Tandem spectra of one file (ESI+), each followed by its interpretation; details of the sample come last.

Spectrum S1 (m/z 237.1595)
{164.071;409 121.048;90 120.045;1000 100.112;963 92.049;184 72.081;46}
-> [M+H]+ of Procaine (C13H20N2O2); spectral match. CCN(CC)CCOC(=O)c1ccc(N)cc1. (Benzene and substituted derivatives). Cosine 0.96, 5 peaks. tR 9.0 min.
Fragment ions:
m/z 72.081 C4H10N+ from *N(CC)CC
m/z 92.049 C6H6N+
m/z 100.112 C6H14N+
m/z 120.045 C7H6NO+ from *C(=O)c1ccc(N)cc1
m/z 164.071 C9H10NO2+ from *CCOC(=O)c1ccc(N)cc1

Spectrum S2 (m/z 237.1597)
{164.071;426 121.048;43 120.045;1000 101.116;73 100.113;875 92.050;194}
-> C13H20N2O2, seen as [M+H]+. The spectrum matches Procaine, CCN(CC)CCOC(=O)c1ccc(N)cc1 (MSI level 2). Class: Benzenoids > Benzene and substituted derivatives. tR 9.1 min.
Fragment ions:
m/z 92.050 C6H6N+
m/z 100.113 C6H14N+
m/z 120.045 C7H6NO+ from *C(=O)c1ccc(N)cc1
m/z 164.071 C9H10NO2+ from *CCOC(=O)c1ccc(N)cc1

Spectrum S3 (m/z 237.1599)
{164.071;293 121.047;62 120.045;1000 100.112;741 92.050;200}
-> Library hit: Procaine; C13H20N2O2; [M+H]+; CCN(CC)CCOC(=O)c1ccc(N)cc1. Compound class: Benzene and substituted derivatives. tR 9.1 min.
Fragment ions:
m/z 92.050 C6H6N+
m/z 100.112 C6H14N+
m/z 120.045 C7H6NO+ from *C(=O)c1ccc(N)cc1
m/z 164.071 C9H10NO2+ from *CCOC(=O)c1ccc(N)cc1

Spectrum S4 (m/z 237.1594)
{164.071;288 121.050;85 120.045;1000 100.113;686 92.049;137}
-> C13H20N2O2, seen as [M+H]+. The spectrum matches Procaine, CCN(CC)CCOC(=O)c1ccc(N)cc1 (MSI level 2). Belongs to Benzene and substituted derivatives. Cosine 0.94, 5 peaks. tR 9.1 min.
Fragment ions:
m/z 92.049 C6H6N+
m/z 100.113 C6H14N+
m/z 120.045 C7H6NO+ from *C(=O)c1ccc(N)cc1
m/z 164.071 C9H10NO2+ from *CCOC(=O)c1ccc(N)cc1

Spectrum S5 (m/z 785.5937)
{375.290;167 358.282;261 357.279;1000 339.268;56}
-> Composition C48H81O8+; not identified further. Class: Steroids and steroid derivatives. (p = 1.00). tR 9.1 min.
Fragment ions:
m/z 339.268 C24H35O+
m/z 357.279 C24H37O2+
m/z 375.290 C24H39O3+
Structure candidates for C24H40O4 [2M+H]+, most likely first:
30% ChenoDeoxyCholic acid, CC(CCC(=O)O)C1CCC2C3C(O)CC4CC(O)CCC4(C)C3CCC12C
6% Hyodeoxycholic acid, CC(CCC(=O)O)C1CCC2C3CC(O)C4CC(O)CCC4(C)C3CCC12C
64% something else

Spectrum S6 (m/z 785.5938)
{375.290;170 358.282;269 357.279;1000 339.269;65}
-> Composition C48H81O8+; not identified further. Class: Steroids and steroid derivatives. (p = 1.00). tR 9.1 min.
Fragment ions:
m/z 339.269 C24H35O+
m/z 357.279 C24H37O2+
m/z 375.290 C24H39O3+
Structure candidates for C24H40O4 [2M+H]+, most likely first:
30% ChenoDeoxyCholic acid, CC(CCC(=O)O)C1CCC2C3C(O)CC4CC(O)CCC4(C)C3CCC12C
6% Hyodeoxycholic acid, CC(CCC(=O)O)C1CCC2C3CC(O)C4CC(O)CCC4(C)C3CCC12C
64% something else

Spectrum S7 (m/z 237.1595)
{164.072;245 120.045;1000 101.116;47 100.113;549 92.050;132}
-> C13H20N2O2, seen as [M+H]+. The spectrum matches Procaine, CCN(CC)CCOC(=O)c1ccc(N)cc1 (MSI level 2). Belongs to Benzenoids / Benzene and substituted derivatives. tR 9.1 min.
Fragment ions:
m/z 92.050 C6H6N+
m/z 100.113 C6H14N+
m/z 120.045 C7H6NO+ from *C(=O)c1ccc(N)cc1
m/z 164.072 C9H10NO2+ from *CCOC(=O)c1ccc(N)cc1

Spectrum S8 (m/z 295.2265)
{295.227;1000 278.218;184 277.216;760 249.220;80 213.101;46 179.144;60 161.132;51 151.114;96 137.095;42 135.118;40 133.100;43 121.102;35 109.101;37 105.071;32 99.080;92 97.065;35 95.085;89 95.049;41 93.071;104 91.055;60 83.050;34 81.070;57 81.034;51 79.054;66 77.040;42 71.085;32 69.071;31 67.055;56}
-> Composition C18H31O3+; not identified further. Class: Fatty Acyls. (p = 1.00). tR 9.1 min.
Fragment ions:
m/z 67.055 C5H7+
m/z 69.071 C5H9+
m/z 71.085 C5H11+
m/z 79.054 C6H7+
m/z 81.034 C5H5O+
m/z 81.070 C6H9+
m/z 83.050 C5H7O+
m/z 91.055 C7H7+
m/z 93.071 C7H9+
m/z 95.049 C6H7O+
m/z 95.085 C7H11+
m/z 97.065 C6H9O+
m/z 99.080 C6H11O+
m/z 105.071 C8H9+
m/z 109.101 C8H13+
m/z 121.102 C9H13+
m/z 135.118 C10H15+
m/z 179.144 C12H19O+
m/z 277.216 C18H29O2+ (loss of H2O)
m/z 295.227 C18H31O3+ (precursor)

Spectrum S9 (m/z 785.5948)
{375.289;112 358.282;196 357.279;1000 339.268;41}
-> Composition C48H81O8+; not identified further. Class: Steroids and steroid derivatives. (p = 1.00). tR 9.1 min.
Fragment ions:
m/z 339.268 C24H35O+
m/z 357.279 C24H37O2+
m/z 375.289 C24H39O3+
Structure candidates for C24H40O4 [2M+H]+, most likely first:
30% ChenoDeoxyCholic acid, CC(CCC(=O)O)C1CCC2C3C(O)CC4CC(O)CCC4(C)C3CCC12C
6% Hyodeoxycholic acid, CC(CCC(=O)O)C1CCC2C3CC(O)C4CC(O)CCC4(C)C3CCC12C
64% something else

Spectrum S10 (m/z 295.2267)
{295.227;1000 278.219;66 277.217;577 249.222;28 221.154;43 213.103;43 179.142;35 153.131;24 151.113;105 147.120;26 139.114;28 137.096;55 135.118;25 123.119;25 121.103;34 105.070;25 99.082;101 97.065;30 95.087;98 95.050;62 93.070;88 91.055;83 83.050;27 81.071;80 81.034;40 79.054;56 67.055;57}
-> Composition C18H31O3+; not identified further. (p = 1.00). tR 9.2 min.
Fragment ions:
m/z 67.055 C5H7+
m/z 79.054 C6H7+
m/z 81.034 C5H5O+
m/z 81.071 C6H9+
m/z 83.050 C5H7O+
m/z 91.055 C7H7+
m/z 93.070 C7H9+
m/z 95.050 C6H7O+
m/z 95.087 C7H11+
m/z 97.065 C6H9O+
m/z 105.070 C8H9+
m/z 121.103 C9H13+
m/z 135.118 C10H15+
m/z 137.096 C9H13O+
m/z 151.113 C10H15O+
m/z 221.154 C14H21O2+ (loss of C4H10O)
m/z 249.222 C17H29O+ (loss of CH2O2)
m/z 277.217 C18H29O2+ (loss of H2O)
m/z 295.227 C18H31O3+ (precursor)

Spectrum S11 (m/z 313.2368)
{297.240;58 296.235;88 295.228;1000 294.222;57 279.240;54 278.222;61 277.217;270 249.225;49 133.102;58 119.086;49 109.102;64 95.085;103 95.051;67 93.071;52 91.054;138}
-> Composition C18H33O4+; not identified further. (p = 0.96). tR 9.2 min.
Fragment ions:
m/z 91.054 C7H7+
m/z 93.071 C7H9+
m/z 95.085 C7H11+
m/z 109.102 C8H13+
m/z 119.086 C9H11+
m/z 133.102 C10H13+
m/z 277.217 C18H29O2+ (loss of 2 H2O)
m/z 295.228 C18H31O3+ (loss of H2O)

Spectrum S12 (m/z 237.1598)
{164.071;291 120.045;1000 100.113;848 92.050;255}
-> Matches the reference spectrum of Procaine. Formula C13H20N2O2, ion [M+H]+, structure CCN(CC)CCOC(=O)c1ccc(N)cc1. Compound class: Benzenoids > Benzene and substituted derivatives. tR 9.2 min.
Fragment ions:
m/z 92.050 C6H6N+
m/z 100.113 C6H14N+
m/z 120.045 C7H6NO+ from *C(=O)c1ccc(N)cc1
m/z 164.071 C9H10NO2+ from *CCOC(=O)c1ccc(N)cc1

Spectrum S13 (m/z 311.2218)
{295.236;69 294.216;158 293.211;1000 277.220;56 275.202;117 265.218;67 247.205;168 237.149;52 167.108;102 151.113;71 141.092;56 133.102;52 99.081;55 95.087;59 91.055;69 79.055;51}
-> Ion C18H31O4+, likely [M+H]+ of C18H30O4; structure open. (p = 0.71). tR 9.2 min.
Fragment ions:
m/z 79.055 C6H7+
m/z 91.055 C7H7+
m/z 95.087 C7H11+
m/z 99.081 C6H11O+
m/z 133.102 C10H13+
m/z 141.092 C8H13O2+
m/z 167.108 C10H15O2+
m/z 237.149 C14H21O3+ (loss of C4H10O)
m/z 265.218 C17H29O2+ (loss of CH2O2)
m/z 275.202 C18H27O2+ (loss of 2 H2O)
m/z 293.211 C18H29O3+ (loss of H2O)

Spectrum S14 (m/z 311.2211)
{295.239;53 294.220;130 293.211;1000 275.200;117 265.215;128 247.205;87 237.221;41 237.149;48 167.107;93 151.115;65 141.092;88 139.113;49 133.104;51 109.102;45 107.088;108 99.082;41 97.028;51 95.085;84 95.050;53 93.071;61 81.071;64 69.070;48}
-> Ion C18H31O4+, likely [M+H]+ of C18H30O4; structure open. (p = 0.79). tR 9.2 min.
Fragment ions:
m/z 69.070 C5H9+
m/z 95.050 C6H7O+
m/z 95.085 C7H11+
m/z 109.102 C8H13+
m/z 139.113 C9H15O+
m/z 141.092 C8H13O2+
m/z 167.107 C10H15O2+
m/z 237.149 C14H21O3+ (loss of C4H10O)
m/z 237.221 C16H29O+ (loss of C2H2O3)
m/z 247.205 C17H27O+ (loss of CH2O2 + H2O)
m/z 275.200 C18H27O2+ (loss of 2 H2O)
m/z 293.211 C18H29O3+ (loss of H2O)
m/z 294.220 C18H30O3+•

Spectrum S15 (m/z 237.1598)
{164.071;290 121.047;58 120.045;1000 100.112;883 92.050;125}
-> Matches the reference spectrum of Procaine. Formula C13H20N2O2, ion [M+H]+, structure CCN(CC)CCOC(=O)c1ccc(N)cc1. Class: Benzenoids / Benzene and substituted derivatives. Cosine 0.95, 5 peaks. tR 9.2 min.
Fragment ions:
m/z 92.050 C6H6N+
m/z 100.112 C6H14N+
m/z 120.045 C7H6NO+ from *C(=O)c1ccc(N)cc1
m/z 164.071 C9H10NO2+ from *CCOC(=O)c1ccc(N)cc1

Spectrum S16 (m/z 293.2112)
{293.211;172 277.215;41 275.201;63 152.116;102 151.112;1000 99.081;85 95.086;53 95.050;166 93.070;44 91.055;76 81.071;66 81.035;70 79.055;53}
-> Composition C18H29O3+; not identified further. (p = 1.00) Possibly an in-source product of S13. tR 9.3 min.
Fragment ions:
m/z 79.055 C6H7+
m/z 81.035 C5H5O+
m/z 91.055 C7H7+
m/z 93.070 C7H9+
m/z 95.050 C6H7O+
m/z 95.086 C7H11+
m/z 99.081 C6H11O+
m/z 151.112 C10H15O+
m/z 275.201 C18H27O2+ (loss of H2O)
m/z 293.211 C18H29O3+ (precursor)

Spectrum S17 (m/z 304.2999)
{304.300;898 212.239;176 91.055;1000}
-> Benzododecinium, CCCCCCCCCCCC[N+](C)(C)Cc1ccccc1 or a close isomer (C21H38N, [M]+). Class: Benzene and substituted derivatives. (p = 0.96). tR 9.3 min.
Fragment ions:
m/z 91.055 C7H7+
m/z 212.239 C14H30N+ (loss of C7H8)
m/z 304.300 C21H38N+ (precursor)
Structure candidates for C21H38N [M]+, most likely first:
96% Benzododecinium, CCCCCCCCCCCC[N+](C)(C)Cc1ccccc1
4% something else

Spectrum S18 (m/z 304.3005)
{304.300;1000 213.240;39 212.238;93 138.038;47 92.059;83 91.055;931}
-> Benzododecinium, CCCCCCCCCCCC[N+](C)(C)Cc1ccccc1 or a close isomer (C21H38N, [M]+). Class: Benzene and substituted derivatives. (p = 0.94). tR 9.3 min.
Fragment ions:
m/z 91.055 C7H7+
m/z 212.238 C14H30N+ (loss of C7H8)
m/z 304.300 C21H38N+ (precursor)
Structure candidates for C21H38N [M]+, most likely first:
94% Benzododecinium, CCCCCCCCCCCC[N+](C)(C)Cc1ccccc1
6% something else

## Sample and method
Mass spectrometer: ESI-qQTOF Impact II
Medium: A1
Extract: ethyl acetate crude extract
Run type: medium control
Method: positive mode UPLC-MS/MS
Title: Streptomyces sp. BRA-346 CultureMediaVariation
Tags: Marine Bacteria, Epoxyketone peptides, Proteasome inhibitors, Lipopeptides, Metabolomics, NP3_MS_Workflow
